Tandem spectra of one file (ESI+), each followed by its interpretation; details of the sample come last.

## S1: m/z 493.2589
91.0549 12 C7H7+
105.0704 16 C8H9+
109.1016 14 C8H13+
117.0702 10 C9H9+
119.0859 69 C9H11+
145.1013 28 C11H13+
159.1170 25 C12H15+
201.1642 12 C15H21+
203.0705 13 C12H11O3+
211.0755 17 C14H11O2+
229.0862 24 C14H13O3+
241.0863 12 C15H13O3+
243.0653 11 C14H11O4+
257.0810 62 C15H13O4+
259.0968 100 C15H15O4+
295.1689 8 C20H23O2+
377.1755 19 C24H25O4+
459.2536 31
-> The ion is C30H37O6+. (p = 0.95). Energy setting: 27.5.

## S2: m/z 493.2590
67.0551 15 C5H7+
69.0708 50 C5H9+
81.0706 17 C6H9+
91.0548 16 C7H7+
105.0704 25 C8H9+
109.1017 19 C8H13+
119.0859 26 C9H11+
203.0700 18 C12H11O3+
211.0755 45 C14H11O2+
229.0862 51 C14H13O3+
239.0707 19 C15H11O3+
243.0655 41 C14H11O4+
257.0810 100 C15H13O4+
258.0885 15 C15H14O4+•
259.0969 44 C15H15O4+
285.1122 21 C17H17O4+
459.2530 12
493.2575 39 C30H37O6+ (precursor)
-> The ion is C30H37O6+. (p = 0.95). Energy setting: 27.5.

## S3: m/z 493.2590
81.0706 20 C6H9+
91.0549 24 C7H7+
105.0704 23 C8H9+
109.1017 21 C8H13+
117.0703 15 C9H9+
119.0859 89 C9H11+
145.1013 36 C11H13+
159.1170 36 C12H15+
175.0756 16 C11H11O2+
201.1640 20 C15H21+
203.0705 79 C12H11O3+
211.0758 26 C14H11O2+
229.0862 42 C14H13O3+
243.1015 19 C15H15O3+
257.0812 62 C15H13O4+
259.0968 100 C15H15O4+
377.1750 22 C24H25O4+
459.2537 29
-> The ion is C30H37O6+. (p = 0.95). Energy setting: 27.5.

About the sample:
Study organism: Amorpha fruticosa
Instrument: Q Exactive
Dataset: Reference metabolome of Amorpha fruticosa, several tissues, redundant spectra removed
